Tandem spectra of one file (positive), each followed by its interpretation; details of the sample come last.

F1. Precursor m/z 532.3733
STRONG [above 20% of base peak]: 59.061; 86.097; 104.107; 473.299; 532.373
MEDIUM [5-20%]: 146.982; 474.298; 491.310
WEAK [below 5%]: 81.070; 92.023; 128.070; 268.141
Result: C26H56NNaO6P+; most likely C26H56NO6P as [M+Na]+. No structure assigned. Class: Glycerophospholipids. (p = 0.96). tR 5.8 min.
Peaks:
- m/z 86.097 C5H12N+
- m/z 104.107 C5H14NO+
- m/z 146.982 C2H5NaO4P+
- m/z 474.298 C22H46NNaO6P+ (C4H10 lost)
- m/z 532.373 C26H56NNaO6P+ (precursor)

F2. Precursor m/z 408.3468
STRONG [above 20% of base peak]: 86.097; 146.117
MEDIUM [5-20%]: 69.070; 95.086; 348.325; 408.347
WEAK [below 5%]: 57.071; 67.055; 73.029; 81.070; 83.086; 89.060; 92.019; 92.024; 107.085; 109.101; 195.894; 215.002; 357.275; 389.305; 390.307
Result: C25H46NO3+; most likely C25H45NO3 as [M+H]+. No structure assigned. Class: Carboxylic acids and derivatives. (p = 0.91). tR 5.9 min.
Peaks:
- m/z 69.070 C5H9+
- m/z 86.097 C5H12N+
- m/z 95.086 C7H11+
- m/z 146.117 C7H16NO2+
- m/z 408.347 C25H46NO3+ (precursor)

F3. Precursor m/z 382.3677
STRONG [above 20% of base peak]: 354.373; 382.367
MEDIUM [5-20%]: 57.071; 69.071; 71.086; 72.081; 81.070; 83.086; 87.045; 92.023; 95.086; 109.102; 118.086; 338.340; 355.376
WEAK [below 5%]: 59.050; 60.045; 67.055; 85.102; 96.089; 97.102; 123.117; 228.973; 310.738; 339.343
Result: Ion formula C24H48NO2+; adduct and structure open. (p = 0.98). tR 5.9 min.
Peaks:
- m/z 57.071 C4H9+
- m/z 60.045 C2H6NO+
- m/z 67.055 C5H7+
- m/z 69.071 C5H9+
- m/z 71.086 C5H11+
- m/z 72.081 C4H10N+
- m/z 81.070 C6H9+
- m/z 83.086 C6H11+
- m/z 87.045 C4H7O2+
- m/z 95.086 C7H11+
- m/z 109.102 C8H13+
- m/z 118.086 C5H12NO2+
- m/z 123.117 C9H15+
- m/z 354.373 C23H48NO+ (CO lost)
- m/z 382.367 C24H48NO2+ (precursor)

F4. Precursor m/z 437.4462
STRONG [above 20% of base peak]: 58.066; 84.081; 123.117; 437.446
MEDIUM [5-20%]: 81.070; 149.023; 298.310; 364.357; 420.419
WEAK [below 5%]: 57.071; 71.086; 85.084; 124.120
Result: C28H57N2O+; most likely C28H56N2O as [M+H]+. No structure assigned. (p = 0.98). tR 6.2 min.
Chance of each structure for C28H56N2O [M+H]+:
- CCCCCCCCCCCCCCCCCCC(=O)NC1CC(C)(C)NC(C)(C)C1 (in silico): 0.19
- something else: 0.81
Peaks:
- m/z 58.066 C3H8N+
- m/z 81.070 C6H9+
- m/z 84.081 C5H10N+
- m/z 123.117 C9H15+
- m/z 420.419 C28H54NO+ (NH3 lost)
- m/z 437.446 C28H57N2O+ (precursor)

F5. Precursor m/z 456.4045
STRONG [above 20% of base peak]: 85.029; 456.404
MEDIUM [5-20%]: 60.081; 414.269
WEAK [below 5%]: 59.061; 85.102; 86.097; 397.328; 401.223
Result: Ion formula C27H54NO4+; adduct and structure open. Class: Fatty Acyls. (p = 1.00). tR 6.2 min.
Peaks:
- m/z 60.081 C3H10N+
- m/z 85.029 C4H5O2+
- m/z 86.097 C5H12N+
- m/z 456.404 C27H54NO4+ (precursor)

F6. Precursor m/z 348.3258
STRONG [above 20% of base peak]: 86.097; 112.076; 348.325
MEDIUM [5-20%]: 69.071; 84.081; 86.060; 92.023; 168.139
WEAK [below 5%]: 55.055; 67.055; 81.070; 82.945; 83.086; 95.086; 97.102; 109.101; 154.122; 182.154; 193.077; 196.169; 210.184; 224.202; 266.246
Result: Ion formula C23H42NO+; adduct and structure open. Class: Piperidines. (p = 1.00). tR 6.8 min.
Peaks:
- m/z 69.071 C5H9+
- m/z 84.081 C5H10N+
- m/z 86.060 C4H8NO+
- m/z 86.097 C5H12N+
- m/z 112.076 C6H10NO+
- m/z 168.139 C10H18NO+
- m/z 182.154 C11H20NO+
- m/z 196.169 C12H22NO+
- m/z 348.325 C23H42NO+ (precursor)

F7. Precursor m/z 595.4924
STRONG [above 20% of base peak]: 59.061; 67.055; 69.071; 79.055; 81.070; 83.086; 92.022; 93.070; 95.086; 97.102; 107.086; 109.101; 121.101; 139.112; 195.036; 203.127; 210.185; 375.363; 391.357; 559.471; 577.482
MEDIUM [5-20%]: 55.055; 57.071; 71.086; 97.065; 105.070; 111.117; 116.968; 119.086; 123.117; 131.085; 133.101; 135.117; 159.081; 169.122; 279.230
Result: C36H67O6+; most likely C36H66O6 as [M+H]+. No structure assigned. (p = 0.76). tR 6.8 min.
Peaks:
- m/z 55.055 C4H7+
- m/z 57.071 C4H9+
- m/z 67.055 C5H7+
- m/z 69.071 C5H9+
- m/z 71.086 C5H11+
- m/z 79.055 C6H7+
- m/z 81.070 C6H9+
- m/z 83.086 C6H11+
- m/z 93.070 C7H9+
- m/z 95.086 C7H11+
- m/z 97.065 C6H9O+
- m/z 97.102 C7H13+
- m/z 105.070 C8H9+
- m/z 107.086 C8H11+
- m/z 109.101 C8H13+
- m/z 111.117 C8H15+
- m/z 119.086 C9H11+
- m/z 121.101 C9H13+
- m/z 123.117 C9H15+
- m/z 131.085 C10H11+
- m/z 133.101 C10H13+
- m/z 135.117 C10H15+
- m/z 139.112 C9H15O+
- m/z 159.081 C11H11O+
- m/z 169.122 C10H17O2+
- m/z 203.127 C10H19O4+
- m/z 375.363 C26H47O+
- m/z 391.357 C26H47O2+

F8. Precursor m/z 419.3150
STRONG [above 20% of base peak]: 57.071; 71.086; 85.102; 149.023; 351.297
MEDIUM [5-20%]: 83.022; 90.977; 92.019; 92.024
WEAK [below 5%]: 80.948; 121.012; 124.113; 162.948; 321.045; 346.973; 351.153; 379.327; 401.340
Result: Ion formula C26H43O4+; adduct and structure open. Another ion of the same compound would help confirm this. (p = 0.95). tR 6.8 min.
Peaks:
- m/z 57.071 C4H9+
- m/z 71.086 C5H11+
- m/z 85.102 C6H13+
- m/z 149.023 C8H5O3+

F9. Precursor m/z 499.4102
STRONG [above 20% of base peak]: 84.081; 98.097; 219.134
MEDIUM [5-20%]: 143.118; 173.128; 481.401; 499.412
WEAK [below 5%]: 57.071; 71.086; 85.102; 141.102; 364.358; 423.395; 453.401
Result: Formula only (level 4): C28H54N2O5, [M+H]+. tR 6.9 min.
Peaks:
- m/z 84.081 C5H10N+
- m/z 98.097 C6H12N+
- m/z 143.118 C7H15N2O+
- m/z 173.128 C8H17N2O2+
- m/z 219.134 C9H19N2O4+
- m/z 481.401 C28H53N2O4+ (H2O lost)
- m/z 499.412 C28H55N2O5+ (precursor)

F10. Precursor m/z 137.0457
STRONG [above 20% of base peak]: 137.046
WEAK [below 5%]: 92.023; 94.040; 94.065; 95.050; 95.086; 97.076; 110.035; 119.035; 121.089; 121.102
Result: C5H5N4O+; most likely C5H4N4O as [M+H]+. No structure assigned. (p = 0.99). tR 7.2 min.
Chance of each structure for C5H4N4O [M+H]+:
- Hypoxanthine, Oc1ncnc2nc[nH]c12: 0.48
- Allopurinol, Oc1ncnc2n[nH]cc12: 0.06
- 3-hydroxyimidazo[4,5-b]pyrazine, On1cnc2nccnc21: 0.06
- something else: 0.40
Peaks:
- m/z 94.040 C4H4N3+ (HNCO lost)
- m/z 110.035 C4H4N3O+ (HCN lost)
- m/z 119.035 C5H3N4+ (H2O lost)
- m/z 137.046 C5H5N4O+ (precursor)

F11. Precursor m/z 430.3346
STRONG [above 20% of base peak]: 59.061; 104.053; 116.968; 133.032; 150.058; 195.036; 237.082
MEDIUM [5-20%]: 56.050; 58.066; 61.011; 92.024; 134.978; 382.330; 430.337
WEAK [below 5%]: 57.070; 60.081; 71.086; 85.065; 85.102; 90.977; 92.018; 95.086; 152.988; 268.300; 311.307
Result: C24H48NO3S+; most likely C24H47NO3S as [M+H]+. No structure assigned. Class: Carboxylic acids and derivatives. (p = 0.99). tR 7.2 min.
Chance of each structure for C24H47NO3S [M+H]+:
- Met-C19:0, CCCCCCCCCCCCCCCCCCC(=O)NC(CCSC)C(=O)O (in silico): 0.12
- something else: 0.88
Peaks:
- m/z 56.050 C3H6N+
- m/z 58.066 C3H8N+
- m/z 61.011 C2H5S+
- m/z 104.053 C4H10NS+
- m/z 133.032 C5H9O2S+
- m/z 150.058 C5H12NO2S+
- m/z 430.337 C24H48NO3S+ (precursor)

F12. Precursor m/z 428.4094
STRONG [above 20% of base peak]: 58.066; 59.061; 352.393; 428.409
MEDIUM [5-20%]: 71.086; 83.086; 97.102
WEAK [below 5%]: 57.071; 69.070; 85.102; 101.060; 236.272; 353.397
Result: Ion formula C26H54NO3+; adduct and structure open. (p = 0.93). tR 7.3 min.
Peaks:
- m/z 58.066 C3H8N+
- m/z 69.070 C5H9+
- m/z 71.086 C5H11+
- m/z 83.086 C6H11+
- m/z 97.102 C7H13+
- m/z 428.409 C26H54NO3+ (precursor)

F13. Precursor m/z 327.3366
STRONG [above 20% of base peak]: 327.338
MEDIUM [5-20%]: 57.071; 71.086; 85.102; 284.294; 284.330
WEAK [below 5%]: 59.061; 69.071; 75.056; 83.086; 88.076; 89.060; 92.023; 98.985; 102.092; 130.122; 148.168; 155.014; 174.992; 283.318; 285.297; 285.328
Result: C20H43N2O+; most likely C20H42N2O as [M+H]+. No structure assigned. Class: Organic carbonic acids and derivatives. (p = 0.97). tR 8.1 min.
Chance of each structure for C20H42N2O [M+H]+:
- 1-methyl-1-octadecylurea, CCCCCCCCCCCCCCCCCCN(C)C(N)=O: 0.08
- nonadecylurea, CCCCCCCCCCCCCCCCCCCNC(N)=O: 0.03
- something else: 0.89
Peaks:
- m/z 57.071 C4H9+
- m/z 69.071 C5H9+
- m/z 71.086 C5H11+
- m/z 75.056 C2H7N2O+
- m/z 83.086 C6H11+
- m/z 85.102 C6H13+
- m/z 88.076 C4H10NO+
- m/z 102.092 C5H12NO+
- m/z 130.122 C7H16NO+
- m/z 327.338 C20H43N2O+ (precursor)

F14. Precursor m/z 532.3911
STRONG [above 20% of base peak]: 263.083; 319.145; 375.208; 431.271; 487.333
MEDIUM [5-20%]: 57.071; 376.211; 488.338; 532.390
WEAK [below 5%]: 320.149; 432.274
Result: Ion formula C32H55NO3P+; adduct and structure open. Class: Benzene and substituted derivatives. (p = 0.98). tR 8.3 min.
Peaks:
- m/z 57.071 C4H9+
- m/z 319.145 C18H24O3P+
- m/z 375.208 C22H32O3P+
- m/z 431.271 C26H40O3P+
- m/z 487.333 C30H48O3P+ (C2H7N lost)
- m/z 532.390 C32H55NO3P+ (precursor)

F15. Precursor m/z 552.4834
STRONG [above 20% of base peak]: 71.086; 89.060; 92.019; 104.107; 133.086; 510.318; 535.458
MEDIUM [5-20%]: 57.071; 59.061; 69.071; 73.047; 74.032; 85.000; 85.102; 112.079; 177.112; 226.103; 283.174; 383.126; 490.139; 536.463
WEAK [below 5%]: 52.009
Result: Ion formula C30H66NO7+; adduct and structure open. Class: Organooxygen compounds. (p = 0.91). tR 8.3 min.
Peaks:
- m/z 57.071 C4H9+
- m/z 69.071 C5H9+
- m/z 71.086 C5H11+
- m/z 85.102 C6H13+
- m/z 535.458 C30H63O7+ (NH3 lost)

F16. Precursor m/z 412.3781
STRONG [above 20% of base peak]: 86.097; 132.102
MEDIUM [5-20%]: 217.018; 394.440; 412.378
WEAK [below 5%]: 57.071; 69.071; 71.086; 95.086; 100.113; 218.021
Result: Ion formula C25H50NO3+; adduct and structure open. Class: Carboxylic acids and derivatives. (p = 1.00). tR 8.7 min.
Peaks:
- m/z 86.097 C5H12N+
- m/z 132.102 C6H14NO2+
- m/z 412.378 C25H50NO3+ (precursor)

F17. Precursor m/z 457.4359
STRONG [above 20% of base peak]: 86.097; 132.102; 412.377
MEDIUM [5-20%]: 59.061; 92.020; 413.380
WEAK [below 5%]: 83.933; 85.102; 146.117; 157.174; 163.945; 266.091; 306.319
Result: C27H57N2O3+; most likely C27H53NO3 as [M+NH4]+. No structure assigned. Class: Carboxylic acids and derivatives. (p = 0.96). tR 8.8 min.
Chance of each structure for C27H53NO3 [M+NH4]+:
- 2-(henicosanoylamino)-4-methylpentanoic acid, CCCCCCCCCCCCCCCCCCCCC(=O)NC(CC(C)C)C(=O)O (in silico): 0.17
- 2-(henicosanoylamino)-3-methylpentanoic acid, CCCCCCCCCCCCCCCCCCCCC(=O)NC(C(=O)O)C(C)CC (in silico): 0.03
- something else: 0.80
Peaks:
- m/z 59.061 C2H7N2+
- m/z 85.102 C6H13+
- m/z 86.097 C5H12N+
- m/z 132.102 C6H14NO2+

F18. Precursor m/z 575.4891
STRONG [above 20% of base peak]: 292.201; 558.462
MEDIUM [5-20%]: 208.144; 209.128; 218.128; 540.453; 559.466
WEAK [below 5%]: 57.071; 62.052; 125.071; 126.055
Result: C34H63N4O3+; most likely C34H59N3O3 as [M+NH4]+. No structure assigned. (p = 0.92). tR 8.8 min.
Chance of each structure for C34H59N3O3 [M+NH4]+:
- CCCCCCCCCCCCCCCCCC(=O)Nc1cc(NC(=O)C(C)(C)C)cc(NC(=O)C(C)(C)C)c1 (in silico): 0.17
- something else: 0.83
Peaks:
- m/z 57.071 C4H9+
- m/z 208.144 C11H18N3O+
- m/z 209.128 C11H17N2O2+
- m/z 540.453 C34H58N3O2+ (H2O + NH3 lost)
- m/z 558.462 C34H60N3O3+ (NH3 lost)

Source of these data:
Source: Homo sapiens
Instrument: Q-Exactive MS
Study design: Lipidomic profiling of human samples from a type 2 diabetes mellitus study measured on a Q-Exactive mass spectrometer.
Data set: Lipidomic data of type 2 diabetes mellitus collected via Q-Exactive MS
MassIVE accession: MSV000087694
